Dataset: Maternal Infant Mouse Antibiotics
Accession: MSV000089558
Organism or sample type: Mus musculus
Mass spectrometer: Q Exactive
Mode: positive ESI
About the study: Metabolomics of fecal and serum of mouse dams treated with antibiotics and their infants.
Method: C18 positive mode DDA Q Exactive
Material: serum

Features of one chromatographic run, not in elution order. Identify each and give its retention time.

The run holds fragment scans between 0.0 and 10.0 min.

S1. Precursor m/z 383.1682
59.0497 (17%) C3H7O+, 61.9743 (2%), 73.0288 (3%) C3H5O2+, 74.0518 (2%), 81.0701 (5%) C6H9+, 82.0749 (3%), 87.0443 (6%) C4H7O2+, 89.0599 (39%) C4H9O2+, 90.0591 (2%), 90.0632 (3%), 90.9768 (17%), 97.1014 (4%) C7H13+, 101.0599 (6%) C5H9O2+, 103.0755 (8%) C5H11O2+, 125.0961 (5%) C8H13O+, 133.0862 (16%) C6H13O3+, 134.0891 (3%), 147.1017 (8%) C7H15O3+, 155.0318 (22%) C5H8NaO4+, 157.0517 (3%), 162.9030 (2%), 173.0812 (6%) C8H13O4+, 191.1279 (4%) C9H19O4+, 193.1216 (3%) C12H17O2+, 211.0950 (5%) C9H16NaO4+, 229.1439 (22%) C12H21O4+, 251.1254 (25%) C12H20NaO4+, 279.7768 (3%), 346.2527 (3%), 383.1682 (100%) C17H28NaO8+ (precursor)
Call: C17H28NaO8+; most likely C17H28O8 as [M+Na]+. No structure assigned. Likely class: Carboxylic acids and derivatives. Confidence 0.97. Observed at 3.8 min.

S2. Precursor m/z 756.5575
59.0497 (10%) C3H7O+, 60.0813 (3%), 86.0967 (14%) C5H12N+, 87.0443 (3%), 89.0599 (11%), 103.0756 (3%), 125.0000 (5%) C2H6O4P+, 133.0862 (4%), 184.0736 (100%) C5H15NO4P+, 185.0770 (4%)
Call: Level 3: PC 34:3 | C42H78NO8P | [M+H]+. Sum composition; the individual chains are not resolved. Observed at 6.9 min.

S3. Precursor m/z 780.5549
59.0497 (18%) C3H7O+, 60.0813 (3%), 73.0288 (6%) C3H5O2+, 86.0966 (16%) C5H12N+, 87.0443 (5%) C4H7O2+, 89.0599 (23%), 101.0599 (4%), 103.0754 (4%) C5H11O2+, 125.0000 (6%) C2H6O4P+, 133.0861 (5%), 146.9820 (3%), 147.1017 (3%), 184.0736 (100%) C5H15NO4P+, 185.0770 (4%), 191.1278 (3%)
Call: The ion is C44H79NO8P+. Likely class: Glycerophospholipids. Confidence 1.00. Observed at 6.7 min.

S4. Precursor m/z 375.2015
69.0703 (24%) C5H9+, 83.0495 (4%), 83.8950 (4%), 90.9768 (26%), 95.0855 (6%) C7H11+, 97.0650 (5%) C6H9O+, 101.0599 (9%) C5H9O2+, 101.0887 (4%), 111.0443 (8%) C6H7O2+, 119.0857 (8%) C9H11+, 125.0599 (8%) C7H9O2+, 129.0550 (6%) C6H9O3+, 137.0963 (11%) C9H13O+, 143.0706 (32%) C7H11O3+, 144.0743 (4%), 149.0593 (4%) C9H9O2+, 155.1064 (5%) C9H15O2+, 161.0811 (11%) C7H13O4+, 163.0755 (4%) C10H11O2+, 173.1763 (4%), 201.1126 (5%) C10H17O4+, 215.1282 (28%) C11H19O4+, 229.1438 (100%) C12H21O4+, 230.1472 (14%), 260.8869 (4%), 280.2167 (4%), 307.2285 (4%)
Call: C18H31O8+; most likely C18H30O8 as [M+H]+. No structure assigned. Likely class: Carboxylic acids and derivatives. Confidence 0.94. Observed at 3.8 min.
Ranked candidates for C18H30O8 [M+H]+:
  17% CC(C)(COC(=O)CCCCCC(=O)O)COC(=O)CCCCC(=O)O (in silico)
  83% not listed

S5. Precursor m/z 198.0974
57.0703 (6%) C4H9+, 58.0657 (11%) C3H8N+, 69.0339 (12%) C4H5O+, 69.0703 (13%) C5H9+, 84.0810 (7%) C5H10N+, 85.0286 (100%) C4H5O2+, 86.0967 (7%) C5H12N+, 86.8636 (5%), 91.0391 (6%) C3H7O3+, 95.0492 (5%), 95.0856 (11%), 97.0286 (22%) C5H5O2+, 99.0441 (7%) C5H7O2+ loss of CH9NO4, 100.1122 (7%), 109.0287 (5%) C6H5O2+ loss of H11NO4, 113.9640 (8%), 126.0916 (14%), 127.0391 (34%) C6H7O3+ loss of H9NO3, 128.9508 (6%), 131.0192 (22%), 135.0806 (6%), 138.0530 (16%), 144.9977 (28%), 145.0499 (38%) C6H9O4+ loss of 2 H2O + NH3, 153.0638 (7%), 153.0917 (7%), 156.9583 (6%), 157.0976 (6%), 159.0139 (19%), 163.0606 (9%) C6H11O5+ loss of H2O + NH3, 174.9690 (12%), 177.0245 (21%), 179.0905 (6%), 180.0872 (7%) C6H14NO5+ loss of H2O, 181.0596 (5%), 182.1173 (6%)
Call: The ion is C6H16NO6+. Confidence 0.91. Observed at 0.3 min.

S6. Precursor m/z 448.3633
51.0678 (4%), 57.0704 (4%), 59.9871 (4%), 62.0416 (4%), 77.9763 (4%), 91.8931 (6%), 99.0443 (6%) C5H7O2+, 132.0935 (6%), 171.1382 (81%) C10H19O2+, 190.1439 (5%) C9H20NO3+, 199.1693 (100%) C12H23O2+, 200.1730 (11%), 214.8353 (6%), 283.2151 (5%)
Call: C24H50NO6+; most likely C24H46O6 as [M+NH4]+. No structure assigned. Likely class: Fatty Acyls. Confidence 0.96. Observed at 7.1 min.
Ranked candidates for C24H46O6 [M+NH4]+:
  13% 2-[2-[2-(2-ethylhexanoyloxy)ethoxy]ethoxy]ethyl decanoate, CCCCCCCCCC(=O)OCCOCCOCCOC(=O)C(CC)CCCC
  11% 2-[2-(2-octanoyloxyethoxy)ethoxy]ethyl decanoate, CCCCCCCCCC(=O)OCCOCCOCCOC(=O)CCCCCCC
  76% not listed

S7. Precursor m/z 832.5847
59.0497 (12%) C3H7O+, 60.0813 (4%), 73.0288 (3%), 86.0966 (16%) C5H12N+, 87.0442 (3%), 89.0598 (16%), 101.0599 (2%), 104.1070 (3%), 125.0000 (7%) C2H6O4P+, 133.0862 (4%), 184.0736 (100%) C5H15NO4P+, 185.0768 (5%)
Call: phosphatidylcholine; PC 40:7; C48H82NO8P; [M+H]+. Observed at 8.2 min.

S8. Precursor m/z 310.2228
58.0657 (24%), 59.0037 (4%), 59.0497 (10%) C3H7O+, 60.0814 (13%), 81.0700 (5%) C6H9+, 85.0286 (86%) C4H5O2+, 86.0319 (6%), 87.0444 (5%) C4H7O2+, 89.0599 (100%) C4H9O2+, 90.9769 (5%), 105.0699 (7%) C8H9+, 117.0700 (6%) C9H9+, 121.1012 (8%) C9H13+, 123.0418 (13%), 126.1279 (8%), 131.0860 (5%) C10H11+, 133.0862 (27%) C6H13O3+, 141.0914 (5%) C8H13O2+, 149.0960 (5%) C10H13O+, 153.1991 (4%), 156.0119 (5%), 157.0501 (6%) C7H9O4+, 173.0953 (6%), 176.1439 (6%) C12H18N+, 177.1123 (15%) C8H17O4+, 181.0837 (5%), 195.0997 (18%), 215.0251 (5%), 247.0028 (6%), 248.8516 (5%), 250.1788 (6%), 251.1273 (8%), 267.7898 (7%), 274.2345 (5%), 287.1337 (6%)
Call: The ion is C14H32NO6+. Likely class: Organooxygen compounds. Confidence 0.99. Observed at 3.1 min.

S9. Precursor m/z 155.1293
58.0657 (2%), 59.0609 (2%), 69.0452 (27%) C3H5N2+ loss of C4H10N2, 70.0655 (3%), 71.0608 (2%), 72.0448 (4%), 72.0812 (4%), 83.0607 (3%), 85.0763 (3%), 95.0605 (2%), 97.0762 (7%) C5H9N2+ loss of C2H6N2, 98.0477 (28%), 109.0763 (7%) C6H9N2+ loss of CH6N2, 110.0715 (100%) C5H8N3+ loss of C2H7N, 111.0750 (2%), 111.0919 (7%) C6H11N2+ loss of CH4N2, 112.0871 (8%) C5H10N3+ loss of C2H5N, 113.0906 (2%), 113.1077 (2%), 114.0664 (2%), 114.1028 (7%) C5H12N3+ loss of C2H3N, 138.0665 (13%), 138.1029 (9%) C7H12N3+ loss of NH3, 139.0743 (23%), 139.1234 (2%), 155.1294 (9%) C7H15N4+ (precursor)
Call: The ion is C7H15N4+. Confidence 0.99. Observed at 7.9 min.

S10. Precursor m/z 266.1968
58.0657 (13%), 59.0497 (10%) C3H7O+, 72.0811 (21%), 86.0966 (33%), 87.0443 (19%) C4H7O2+, 89.0598 (85%) C4H9O2+, 105.0337 (39%) C7H5O+, 117.0701 (9%) C9H9+, 126.1279 (58%), 133.0861 (100%) C6H13O3+, 134.0895 (10%), 138.1798 (5%), 143.9320 (6%), 163.0757 (30%)
Call: The ion is C12H28NO5+. Confidence 0.98. Observed at 3.0 min.

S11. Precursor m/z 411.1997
90.9769 (1%), 97.0648 (1%) C6H9O+, 125.0597 (2%) C7H9O2+, 125.0961 (3%) C8H13O+, 143.0706 (2%) C7H11O3+, 183.0630 (14%) C7H12NaO4+, 201.1123 (4%) C10H17O4+, 211.0944 (13%) C9H16NaO4+, 215.1274 (1%) C11H19O4+, 229.1436 (8%) C12H21O4+, 251.1261 (4%) C12H20NaO4+, 321.1761 (2%), 383.3885 (2%), 396.0097 (1%), 411.1993 (100%) C19H32NaO8+ (precursor)
Call: C19H32NaO8+; most likely C19H32O8 as [M+Na]+. No structure assigned. Confidence 0.97. Observed at 4.0 min.

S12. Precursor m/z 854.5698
59.0497 (21%) C3H7O+, 60.0813 (4%), 86.0966 (15%) C5H12N+, 87.0442 (3%), 89.0598 (20%), 101.0598 (2%), 103.0755 (2%), 125.0000 (6%) C2H6O4P+, 133.0860 (6%), 184.0735 (100%) C5H15NO4P+, 185.0767 (3%), 314.2360 (2%), 682.3085 (2%), 770.3820 (2%)
Call: phosphatidylcholine; PC 42:10; C50H80NO8P; [M+H]+. Only the total of carbons and double bonds is known. Observed at 7.0 min.

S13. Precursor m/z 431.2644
55.0549 (4%), 67.0548 (3%), 69.0339 (7%) C4H5O+, 69.0703 (17%) C5H9+, 83.0496 (3%), 83.0858 (16%) C6H11+, 90.9769 (4%), 97.1013 (10%) C7H13+, 107.0857 (13%) C8H11+, 111.0444 (3%), 111.0806 (7%) C7H11O+, 119.0857 (100%) C9H11+, 120.0892 (6%), 125.0964 (15%) C8H13O+, 129.0549 (4%), 133.0651 (2%), 135.0806 (41%) C9H11O+, 136.0842 (3%), 139.0759 (4%) C8H11O2+, 147.0656 (2%), 153.0915 (2%), 157.0862 (10%) C8H13O3+, 158.0900 (2%), 158.9643 (3%), 171.1017 (7%) C9H15O3+, 175.0967 (18%) C8H15O4+, 189.1123 (17%) C9H17O4+, 239.1649 (2%), 243.1595 (26%) C13H23O4+, 244.1635 (4%), 257.1750 (35%) C14H25O4+, 258.1794 (4%), 413.2541 (22%) C22H37O7+ loss of H2O, 414.2583 (5%)
Call: C22H39O8+; most likely C22H38O8 as [M+H]+. No structure assigned. Confidence 0.75. Observed at 4.6 min.

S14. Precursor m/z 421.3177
56.0501 (7%) C3H6N+, 57.0705 (10%) C4H9+, 59.0720 (5%), 71.0861 (7%) C5H11+, 76.0198 (8%), 76.1015 (6%), 77.9764 (7%), 83.9558 (6%), 89.0600 (8%), 90.9769 (16%), 111.0635 (6%), 112.1123 (72%) C7H14N+, 113.1155 (8%), 147.9312 (8%), 202.7671 (7%), 211.2334 (6%), 219.8611 (8%), 221.2384 (8%), 278.3032 (7%), 296.2224 (7%) C17H30NO3+, 376.2605 (56%) C21H34N3O3+ loss of C2H7N, 377.2637 (22%), 390.2758 (31%) C22H36N3O3+ loss of CH5N, 391.2790 (12%), 404.2914 (100%) C23H38N3O3+ loss of NH3, 405.2942 (30%)
Call: The ion is C23H41N4O3+. Confidence 0.90. Observed at 4.7 min.

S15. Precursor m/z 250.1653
55.0548 (8%) C4H7+, 69.0703 (12%) C5H9+, 83.0494 (7%) C5H7O+, 83.0857 (12%) C6H11+, 87.0806 (4%), 101.0598 (38%) C5H9O2+, 102.0632 (2%), 105.0911 (5%) C5H13O2+, 111.0442 (59%) C6H7O2+, 111.0806 (7%) C7H11O+, 112.0475 (4%), 129.0548 (56%) C6H9O3+, 130.0582 (4%), 139.0756 (2%), 147.0654 (33%) C6H11O4+, 148.0687 (2%), 157.0862 (9%) C8H13O3+ loss of C3H11NO2, 175.0967 (11%) C8H15O4+ loss of C3H9NO, 197.1174 (3%), 215.1281 (100%) C11H19O4+ loss of H2O + NH3, 216.1315 (13%), 229.0924 (2%), 233.1386 (8%) C11H21O5+ loss of NH3
Call: The ion is C11H24NO5+. Likely class: Hydroxy acids and derivatives. Confidence 1.00. Observed at 2.9 min.
